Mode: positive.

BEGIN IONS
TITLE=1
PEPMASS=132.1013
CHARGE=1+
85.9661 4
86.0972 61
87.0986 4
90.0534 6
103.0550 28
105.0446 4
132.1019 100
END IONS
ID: C6H14NO2+; most likely C6H13NO2 as [M+H]+. No structure assigned. Likely class: Carboxylic acids and derivatives. Retention time: 50 s.
Fragment ions: 86.0972 C5H12N+ (loss of CH2O2) | 90.0534 C3H8NO2+ (loss of C3H6) | 132.1019 C6H14NO2+ precursor
Structure candidates for C6H13NO2 [M+H]+, most likely first: Leucine, CC(C)CC(N)C(=O)O, p=0.29 | not listed, p=0.71

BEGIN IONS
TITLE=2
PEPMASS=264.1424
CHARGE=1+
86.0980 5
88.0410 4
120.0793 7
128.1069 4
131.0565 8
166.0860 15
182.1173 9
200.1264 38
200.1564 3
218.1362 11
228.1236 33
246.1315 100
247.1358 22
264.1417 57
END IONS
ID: C11H22NO6+; most likely C11H21NO6 as [M+H]+. No structure assigned. Likely class: Carboxylic acids and derivatives. Retention time: 56 s.
Fragment ions: 120.0793 C8H10N+ | 128.1069 C7H14NO+ | 166.0860 C9H12NO2+ (loss of C2H10O4) | 182.1173 C10H16NO2+ (loss of CH6O4) | 200.1264 C10H18NO3+ (loss of CH2O2 + H2O) | 218.1362 C10H20NO4+ (loss of CH2O2) | 228.1236 C11H18NO4+ (loss of 2 H2O) | 246.1315 C11H20NO5+ (loss of H2O) | 264.1417 C11H22NO6+ precursor
Structure candidates for C11H21NO6 [M+H]+, most likely first: CC(C)CC(NCC(=O)C(O)C(O)CO)C(=O)O, p=0.19 | CC(C)CC(NCC1(O)OCC(O)C1O)C(=O)O (in silico), p=0.11 | CCC(C)C(NCC(=O)C(O)C(O)CO)C(=O)O, p=0.04 | not listed, p=0.66

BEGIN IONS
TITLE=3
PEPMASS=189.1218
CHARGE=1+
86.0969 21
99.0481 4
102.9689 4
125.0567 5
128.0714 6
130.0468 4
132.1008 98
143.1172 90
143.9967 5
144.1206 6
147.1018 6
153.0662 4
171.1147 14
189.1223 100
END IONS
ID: C8H17N2O3+; most likely C8H16N2O3 as [M+H]+. No structure assigned. Likely class: Carboxylic acids and derivatives. Retention time: 77 s.
Fragment ions: 86.0969 C5H12N+ | 128.0714 C6H10NO2+ (loss of C2H7NO) | 132.1008 C6H14NO2+ (loss of C2H3NO) | 143.1172 C7H15N2O+ (loss of CH2O2) | 147.1018 C7H15O3+ (loss of CH2N2) | 189.1223 C8H17N2O3+ precursor
Structure candidates for C8H16N2O3 [M+H]+, most likely first: Gly-Ile, CCC(C)C(NC(=O)CN)C(=O)O, p=0.17 | not listed, p=0.83

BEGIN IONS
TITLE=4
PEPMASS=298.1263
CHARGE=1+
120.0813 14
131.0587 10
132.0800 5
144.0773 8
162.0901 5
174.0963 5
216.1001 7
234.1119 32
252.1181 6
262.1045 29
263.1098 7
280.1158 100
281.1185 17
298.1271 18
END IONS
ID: C14H20NO6+; most likely C14H19NO6 as [M+H]+. No structure assigned. Likely class: Carboxylic acids and derivatives. Retention time: 89 s.
Fragment ions: 120.0813 C8H10N+ | 132.0800 C9H10N+ | 162.0901 C10H12NO+ | 216.1001 C13H14NO2+ (loss of CH6O4) | 234.1119 C13H16NO3+ (loss of CH2O2 + H2O) | 262.1045 C14H16NO4+ (loss of 2 H2O) | 280.1158 C14H18NO5+ (loss of H2O) | 298.1271 C14H20NO6+ precursor
Structure candidates for C14H19NO6 [M+H]+, most likely first: O=C(O)C(Cc1ccccc1)NCC1(O)OCC(O)C1O, p=0.24 | O=C(O)C(Cc1ccccc1)NCC(=O)C(O)C(O)CO, p=0.19 | not listed, p=0.57

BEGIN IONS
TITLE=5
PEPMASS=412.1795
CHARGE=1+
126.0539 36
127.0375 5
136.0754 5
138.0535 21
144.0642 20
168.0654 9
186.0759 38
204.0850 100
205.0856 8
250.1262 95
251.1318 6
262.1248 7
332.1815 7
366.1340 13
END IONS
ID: C16H30NO11+; most likely C16H29NO11 as [M+H]+. No structure assigned. Likely class: Organooxygen compounds. Retention time: 92 s.
Fragment ions: 126.0539 C6H8NO2+ | 127.0375 C6H7O3+ | 136.0754 C8H10NO+ | 138.0535 C7H8NO2+ | 144.0642 C6H10NO3+ | 168.0654 C8H10NO3+ | 186.0759 C8H12NO4+ | 204.0850 C8H14NO5+ | 250.1262 C10H20NO6+
Structure candidates for C16H29NO11 [M+H]+, most likely first: CCOC1OC(CO)C(O)C(OC2OC(CO)C(O)C(O)C2O)C1NC(C)=O (in silico), p=0.16 | CCOC1OC(CO)C(O)C(OC2OC(CO)C(O)C(O)C2NC(C)=O)C1O, p=0.03 | not listed, p=0.81

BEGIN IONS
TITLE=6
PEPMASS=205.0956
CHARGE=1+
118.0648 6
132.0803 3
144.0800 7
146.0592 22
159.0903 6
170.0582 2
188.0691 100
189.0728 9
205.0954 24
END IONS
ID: Tryptophan, C11H12N2O2, [M+H]+, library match (level 2). SMILES NC(Cc1c[nH]c2ccccc12)C(=O)O The spectrum does not separate it from O=C(O)CNCc1c[nH]c2ccccc12. Compound class: Organoheterocyclic compounds > Indoles and derivatives. Retention time: 101 s.
Fragment ions: 118.0648 C8H8N+ (loss of C3H5NO2) | 132.0803 C9H10N+ (loss of C2H3NO2) | 144.0800 C10H10N+ (loss of CH3NO2) | 146.0592 C9H8NO+ (loss of C2H5NO) | 159.0903 C10H11N2+ (loss of CH2O2) | 170.0582 C11H8NO+ (loss of H2O + NH3) | 188.0691 C11H10NO2+ (loss of NH3) | 205.0954 C11H13N2O2+ precursor

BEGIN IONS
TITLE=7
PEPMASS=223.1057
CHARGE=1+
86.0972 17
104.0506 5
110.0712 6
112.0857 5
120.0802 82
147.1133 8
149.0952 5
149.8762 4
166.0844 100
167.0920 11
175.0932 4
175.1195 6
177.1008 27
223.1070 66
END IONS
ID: [M+H]+ of C11H14N2O3: Glycyl-phenylalanine, NCC(=O)NC(Cc1ccccc1)C(=O)O, or an isomer much like it. Likely class: Carboxylic acids and derivatives. Retention time: 101 s.
Fragment ions: 86.0972 C5H12N+ | 104.0506 C7H6N+ | 120.0802 C8H10N+ | 149.0952 C10H13O+ (loss of CH2N2O2) | 166.0844 C9H12NO2+ (loss of C2H3NO) | 177.1008 C10H13N2O+ (loss of CH2O2) | 223.1070 C11H15N2O3+ precursor
Structure candidates for C11H14N2O3 [M+H]+, most likely first: Glycyl-phenylalanine, NCC(=O)NC(Cc1ccccc1)C(=O)O, p=0.92 | not listed, p=0.08

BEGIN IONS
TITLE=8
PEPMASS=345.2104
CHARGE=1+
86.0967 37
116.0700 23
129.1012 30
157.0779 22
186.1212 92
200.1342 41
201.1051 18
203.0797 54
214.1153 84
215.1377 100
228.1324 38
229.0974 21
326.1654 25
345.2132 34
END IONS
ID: C15H29N4O5+; most likely C15H28N4O5 as [M+H]+. No structure assigned. Retention time: 122 s.
Fragment ions: 86.0967 C5H12N+ | 116.0700 C5H10NO2+ | 129.1012 C6H13N2O+ | 186.1212 C8H16N3O2+ | 215.1377 C10H19N2O3+ | 228.1324 C10H18N3O3+ | 345.2132 C15H29N4O5+ precursor

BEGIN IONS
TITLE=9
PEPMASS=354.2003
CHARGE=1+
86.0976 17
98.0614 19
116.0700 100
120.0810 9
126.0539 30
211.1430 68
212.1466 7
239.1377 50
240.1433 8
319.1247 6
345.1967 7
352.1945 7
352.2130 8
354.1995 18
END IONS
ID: C17H28N3O5+; most likely C17H27N3O5 as [M+H]+. No structure assigned. Likely class: Carboxylic acids and derivatives. Retention time: 163 s.
Fragment ions: 86.0976 C5H12N+ | 98.0614 C5H8NO+ | 116.0700 C5H10NO2+ | 120.0810 C8H10N+ | 126.0539 C6H8NO2+ | 211.1430 C11H19N2O2+ | 239.1377 C12H19N2O3+ | 354.1995 C17H28N3O5+ precursor
Structure candidates for C17H27N3O5 [M+H]+, most likely first: CCC(C)C(NC(=O)C1CCCN1C=O)C(=O)N1CCCC1C(=O)O (in silico), p=0.12 | CC(C)CC(NC(=O)C1CCCN1C=O)C(=O)N1CCCC1C(=O)O (in silico), p=0.06 | not listed, p=0.82

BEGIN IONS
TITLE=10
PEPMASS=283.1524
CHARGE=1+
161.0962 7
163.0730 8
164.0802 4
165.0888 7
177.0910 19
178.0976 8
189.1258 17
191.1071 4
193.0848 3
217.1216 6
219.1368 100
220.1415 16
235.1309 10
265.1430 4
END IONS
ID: Ion formula C15H23O5+; adduct and structure open. Retention time: 190 s.
Fragment ions: 161.0962 C11H13O+ | 165.0888 C10H13O2+ | 177.0910 C11H13O2+ | 189.1258 C13H17O+ (loss of C2H6O4) | 191.1071 C12H15O2+ (loss of C3H8O3) | 217.1216 C14H17O2+ (loss of CH6O3) | 219.1368 C14H19O2+ (loss of CH2O2 + H2O) | 235.1309 C14H19O3+ (loss of CH4O2) | 265.1430 C15H21O4+ (loss of H2O)

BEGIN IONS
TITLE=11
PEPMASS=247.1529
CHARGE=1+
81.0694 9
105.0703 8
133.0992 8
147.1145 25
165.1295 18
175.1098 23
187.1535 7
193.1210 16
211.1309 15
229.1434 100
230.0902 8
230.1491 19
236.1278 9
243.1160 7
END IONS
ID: C12H23O5+; most likely C12H22O5 as [M+H]+. No structure assigned. Retention time: 195 s.
Fragment ions: 81.0694 C6H9+ | 105.0703 C8H9+ | 133.0992 C10H13+ | 175.1098 C12H15O+ (loss of H8O4) | 193.1210 C12H17O2+ (loss of 3 H2O) | 211.1309 C12H19O3+ (loss of 2 H2O) | 229.1434 C12H21O4+ (loss of H2O)
Structure candidates for C12H22O5 [M+H]+, most likely first: 3-hydroxydodecanedioic acid, O=C(O)CCCCCCCCC(O)CC(=O)O, p=0.30 | 6-hydroxydodecanedioic acid, O=C(O)CCCCCC(O)CCCCC(=O)O, p=0.05 | 5-hydroxydodecanedioic acid, O=C(O)CCCCCCC(O)CCCC(=O)O, p=0.05 | 4-hydroxydodecanedioic acid, O=C(O)CCCCCCCC(O)CCC(=O)O (in silico), p=0.05 | not listed, p=0.55

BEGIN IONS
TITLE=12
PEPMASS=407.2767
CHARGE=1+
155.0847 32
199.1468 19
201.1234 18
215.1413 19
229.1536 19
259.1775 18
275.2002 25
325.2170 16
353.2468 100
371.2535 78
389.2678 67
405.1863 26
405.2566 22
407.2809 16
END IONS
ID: Ion formula C24H39O5+; adduct and structure open. Likely class: Steroids and steroid derivatives. Retention time: 225 s.
Fragment ions: 155.0847 C12H11+ | 199.1468 C15H19+ | 215.1413 C15H19O+ | 275.2002 C18H27O2+ | 325.2170 C22H29O2+ (loss of C2H10O3) | 353.2468 C24H33O2+ (loss of 3 H2O) | 371.2535 C24H35O3+ (loss of 2 H2O) | 389.2678 C24H37O4+ (loss of H2O) | 407.2809 C24H39O5+ precursor

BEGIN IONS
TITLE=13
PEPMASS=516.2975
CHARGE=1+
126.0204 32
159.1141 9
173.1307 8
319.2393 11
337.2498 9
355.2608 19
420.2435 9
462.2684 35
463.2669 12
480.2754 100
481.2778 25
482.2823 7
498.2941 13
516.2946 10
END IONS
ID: C26H45NO7S, [M+H]+: taurohyocholic acid or an isomer (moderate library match). C12(C)CCC(O)CC1C(O)C(O)C1C3CCC(C(C)CCC(=O)NCCS(=O)(=O)O)C3(C)CCC12 Could also be Taurocholic acid (CC(CCC(O)=NCCS(=O)(=O)O)C1CCC2C3C(O)CC4CC(O)CCC4(C)C3CC(O)C12C). Class: Lipids and lipid-like molecules / Steroids and steroid derivatives. Retention time: 235 s.
Fragment ions: 126.0204 C2H8NO3S+ | 319.2393 C24H31+ | 337.2498 C24H33O+ | 355.2608 C24H35O2+ | 462.2684 C26H40NO4S+ (loss of 3 H2O) | 463.2669 C23H43O7S+ (loss of C3H3N) | 480.2754 C26H42NO5S+ (loss of 2 H2O) | 516.2946 C26H46NO7S+ precursor

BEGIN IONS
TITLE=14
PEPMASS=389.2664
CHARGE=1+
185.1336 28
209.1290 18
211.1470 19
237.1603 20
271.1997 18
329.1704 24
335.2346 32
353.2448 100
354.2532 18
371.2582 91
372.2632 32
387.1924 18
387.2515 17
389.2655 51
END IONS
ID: Ion formula C24H37O4+; adduct and structure open. Likely class: Steroids and steroid derivatives. Retention time: 249 s.
Fragment ions: 185.1336 C14H17+ | 211.1470 C16H19+ | 335.2346 C24H31O+ (loss of 3 H2O) | 353.2448 C24H33O2+ (loss of 2 H2O) | 371.2582 C24H35O3+ (loss of H2O) | 389.2655 C24H37O4+ precursor

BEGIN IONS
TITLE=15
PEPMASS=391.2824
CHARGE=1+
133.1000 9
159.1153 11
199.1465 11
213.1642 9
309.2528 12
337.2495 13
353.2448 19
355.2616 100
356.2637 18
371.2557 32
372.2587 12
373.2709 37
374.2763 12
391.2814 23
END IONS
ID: Ion formula C24H39O4+; adduct and structure open. Likely class: Steroids and steroid derivatives. Retention time: 264 s.
Fragment ions: 133.1000 C10H13+ | 159.1153 C12H15+ | 199.1465 C15H19+ | 213.1642 C16H21+ | 337.2495 C24H33O+ (loss of 3 H2O) | 355.2616 C24H35O2+ (loss of 2 H2O) | 373.2709 C24H37O3+ (loss of H2O) | 391.2814 C24H39O4+ precursor

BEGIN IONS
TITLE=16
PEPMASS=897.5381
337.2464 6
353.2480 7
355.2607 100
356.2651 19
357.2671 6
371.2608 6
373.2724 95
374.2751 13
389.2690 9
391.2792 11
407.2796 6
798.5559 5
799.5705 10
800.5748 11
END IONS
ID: Unknown. Retention time: 280 s.

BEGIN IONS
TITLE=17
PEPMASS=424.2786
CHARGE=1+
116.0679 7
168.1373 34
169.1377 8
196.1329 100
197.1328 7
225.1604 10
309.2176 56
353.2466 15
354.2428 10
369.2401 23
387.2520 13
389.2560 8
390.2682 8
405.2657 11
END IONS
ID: C22H38N3O5+; most likely C22H37N3O5 as [M+H]+. No structure assigned. Retention time: 281 s.
Fragment ions: 168.1373 C10H18NO+ | 196.1329 C11H18NO2+ | 197.1328 C15H17+ | 225.1604 C12H21N2O2+ | 309.2176 C17H29N2O3+

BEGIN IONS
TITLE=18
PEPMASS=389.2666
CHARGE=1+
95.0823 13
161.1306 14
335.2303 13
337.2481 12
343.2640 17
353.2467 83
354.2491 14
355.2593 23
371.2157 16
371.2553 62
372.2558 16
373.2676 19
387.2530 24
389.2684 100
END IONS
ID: Ion formula C24H37O4+; adduct and structure open. Likely class: Steroids and steroid derivatives. Retention time: 326 s.
Fragment ions: 161.1306 C12H17+ | 343.2640 C23H35O2+ (loss of CH2O2) | 353.2467 C24H33O2+ (loss of 2 H2O) | 371.2553 C24H35O3+ (loss of H2O) | 389.2684 C24H37O4+ precursor
Structure candidates for C24H36O4 [M+H]+, most likely first: 3,12-Diketocholanic acid, CC(CCC(=O)O)C1CCC2C3CCC4CC(=O)CCC4(C)C3CC(=O)C12C, p=0.13 | not listed, p=0.87

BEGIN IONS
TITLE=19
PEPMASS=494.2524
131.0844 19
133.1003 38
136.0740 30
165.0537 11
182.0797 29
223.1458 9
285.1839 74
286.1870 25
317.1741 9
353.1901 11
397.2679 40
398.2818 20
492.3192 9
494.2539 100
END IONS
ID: Not annotated. Retention time: 329 s.

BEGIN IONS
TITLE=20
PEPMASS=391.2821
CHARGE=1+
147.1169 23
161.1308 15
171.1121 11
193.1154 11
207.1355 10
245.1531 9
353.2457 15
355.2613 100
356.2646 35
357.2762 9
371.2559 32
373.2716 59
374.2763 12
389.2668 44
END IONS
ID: Ion formula C24H39O4+; adduct and structure open. Likely class: Steroids and steroid derivatives. Retention time: 329 s.
Fragment ions: 147.1169 C11H15+ | 161.1308 C12H17+ | 207.1355 C13H19O2+ | 245.1531 C16H21O2+ | 355.2613 C24H35O2+ (loss of 2 H2O) | 373.2716 C24H37O3+ (loss of H2O)

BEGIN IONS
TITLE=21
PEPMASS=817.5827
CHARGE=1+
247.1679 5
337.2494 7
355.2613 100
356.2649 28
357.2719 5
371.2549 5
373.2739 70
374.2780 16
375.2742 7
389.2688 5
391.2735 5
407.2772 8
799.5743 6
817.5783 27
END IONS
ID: Ion formula C48H81O10+; adduct and structure open. Likely class: Steroids and steroid derivatives. Retention time: 334 s.
Fragment ions: 247.1679 C16H23O2+ | 337.2494 C24H33O+ | 355.2613 C24H35O2+ | 371.2549 C24H35O3+ | 373.2739 C24H37O3+ | 375.2742 C20H39O6+ | 389.2688 C24H37O4+ | 407.2772 C24H39O5+ | 799.5743 C48H79O9+ (loss of H2O) | 817.5783 C48H81O10+ precursor
Structure candidates for C24H40O5 [2M+H]+, most likely first: cholic acid, CC(CCC(=O)O)C1CCC2C3C(O)CC4CC(O)CCC4(C)C3CC(O)C12C, p=0.30 | not listed, p=0.70

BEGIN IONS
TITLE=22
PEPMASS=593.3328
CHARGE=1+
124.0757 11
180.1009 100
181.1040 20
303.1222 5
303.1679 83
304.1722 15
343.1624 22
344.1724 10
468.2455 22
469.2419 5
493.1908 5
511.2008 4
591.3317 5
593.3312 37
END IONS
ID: C33H45N4O6+; most likely C33H44N4O6 as [M+H]+. No structure assigned. Likely class: Tetrapyrroles and derivatives. Retention time: 337 s.
Fragment ions: 124.0757 C7H10NO+ | 180.1009 C10H14NO2+ | 468.2455 C26H34N3O5+ | 469.2419 C25H33N4O5+ | 593.3312 C33H45N4O6+ precursor
Structure candidates for C33H44N4O6 [M+H]+, most likely first: Urobilinogen, CCC1=C(C)C(Cc2[nH]c(Cc3[nH]c(CC4NC(=O)C(C)=C4CC)c(C)c3CCC(=O)O)c(CCC(=O)O)c2C)NC1=O, p=0.47 | CCC1=C(C)C(Cc2[nH]c(Cc3[nH]c(CC4NC(=O)C(CC)=C4C)c(C)c3CCC(=O)O)c(CCC(=O)O)c2C)NC1=O, p=0.14 | not listed, p=0.39

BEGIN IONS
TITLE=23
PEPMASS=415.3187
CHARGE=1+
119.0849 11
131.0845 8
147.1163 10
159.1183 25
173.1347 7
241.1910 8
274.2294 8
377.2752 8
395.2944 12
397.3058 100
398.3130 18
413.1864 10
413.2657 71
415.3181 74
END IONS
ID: Ion formula C27H43O3+; adduct and structure open. Likely class: Steroids and steroid derivatives. Retention time: 376 s.
Fragment ions: 119.0849 C9H11+ | 131.0845 C10H11+ | 147.1163 C11H15+ | 397.3058 C27H41O2+ (loss of H2O) | 415.3181 C27H43O3+ precursor

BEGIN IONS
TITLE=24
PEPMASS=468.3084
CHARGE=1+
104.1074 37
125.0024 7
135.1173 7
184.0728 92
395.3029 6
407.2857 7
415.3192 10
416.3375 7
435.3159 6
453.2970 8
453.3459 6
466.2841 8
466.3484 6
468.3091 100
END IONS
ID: Fragments are those of a lysophosphatidylcholine. Mass fits LPC 14:0, C22H46NO7P, as [M+H]+. Retention time: 395 s.
Fragment ions: 104.1074 C5H14NO+ | 135.1173 C10H15+ | 184.0728 C5H15NO4P+ | 468.3091 C22H47NO7P+ precursor

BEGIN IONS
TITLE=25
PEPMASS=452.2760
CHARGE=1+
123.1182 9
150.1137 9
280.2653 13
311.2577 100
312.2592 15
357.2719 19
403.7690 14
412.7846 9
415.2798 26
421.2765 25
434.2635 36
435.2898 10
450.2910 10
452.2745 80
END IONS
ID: [M+H]+ of LPE 16:1, C21H42NO7P (rule-based lipid annotation). The chain is known only by its carbons and double bonds. Retention time: 408 s.
Fragment ions: 280.2653 C18H34NO+ | 311.2577 C19H35O3+ | 434.2635 C21H41NO6P+ (loss of H2O) | 452.2745 C21H43NO7P+ precursor

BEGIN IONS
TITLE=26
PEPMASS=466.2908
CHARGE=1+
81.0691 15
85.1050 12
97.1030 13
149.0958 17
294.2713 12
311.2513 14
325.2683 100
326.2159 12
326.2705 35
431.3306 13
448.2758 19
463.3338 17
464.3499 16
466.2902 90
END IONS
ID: lysophosphatidylethanolamine; LPE 17:1; C22H44NO7P; [M+H]+. Double-bond position and branching are not determined. Retention time: 428 s.
Fragment ions: 81.0691 C6H9+ | 149.0958 C10H13O+ | 466.2902 C22H45NO7P+ precursor

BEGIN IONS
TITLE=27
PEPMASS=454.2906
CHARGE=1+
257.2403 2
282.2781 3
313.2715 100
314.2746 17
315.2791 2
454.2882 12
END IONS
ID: LPE 16:0, C21H44NO7P, [M+H]+; lysophosphatidylethanolamine by its class-specific fragments. Retention time: 434 s.
Fragment ions: 313.2715 C19H37O3+ | 454.2882 C21H45NO7P+ precursor

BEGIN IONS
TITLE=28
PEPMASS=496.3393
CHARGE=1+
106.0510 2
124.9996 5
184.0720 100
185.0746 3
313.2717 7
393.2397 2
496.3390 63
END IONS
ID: Ion formula C24H51NO7P+; adduct and structure open. Likely class: Glycerophospholipids. Retention time: 438 s.
Fragment ions: 124.9996 C2H6O4P+ | 184.0720 C5H15NO4P+ | 313.2717 C19H37O3+ | 496.3390 C24H51NO7P+ precursor

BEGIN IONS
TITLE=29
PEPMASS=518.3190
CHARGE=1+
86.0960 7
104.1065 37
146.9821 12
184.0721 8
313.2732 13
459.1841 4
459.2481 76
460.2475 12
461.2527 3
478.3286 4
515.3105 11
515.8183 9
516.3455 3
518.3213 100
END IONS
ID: Lipid LPC 16:0 (C24H50NO7P, [M+Na]+); chains and positions are not fixed. Retention time: 446 s.
Fragment ions: 86.0960 C5H12N+ | 104.1065 C5H14NO+ | 313.2732 C19H37O3+ | 459.2481 C21H41NaO7P+ (loss of C3H9N) | 518.3213 C24H50NNaO7P+ precursor

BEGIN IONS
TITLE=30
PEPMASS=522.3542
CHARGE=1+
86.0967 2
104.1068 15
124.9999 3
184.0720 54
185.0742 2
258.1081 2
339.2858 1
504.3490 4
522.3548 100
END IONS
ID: [M+H]+ of LPC 18:1, C26H52NO7P (rule-based lipid annotation). Retention time: 463 s.
Fragment ions: 104.1068 C5H14NO+ | 124.9999 C2H6O4P+ | 184.0720 C5H15NO4P+ | 522.3548 C26H53NO7P+ precursor

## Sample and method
Organism: Mus musculus
Instrument: maXis
Method: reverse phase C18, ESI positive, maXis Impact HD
Genotype: Iga knockout
Antibiotics: none
Strain: FVB
Treatment: high-fat diet
Material: feces
Health: FVB, NASH driven HCC, no IgA
Time: 5 months
Extract: ethanol-water (9:1)
Title: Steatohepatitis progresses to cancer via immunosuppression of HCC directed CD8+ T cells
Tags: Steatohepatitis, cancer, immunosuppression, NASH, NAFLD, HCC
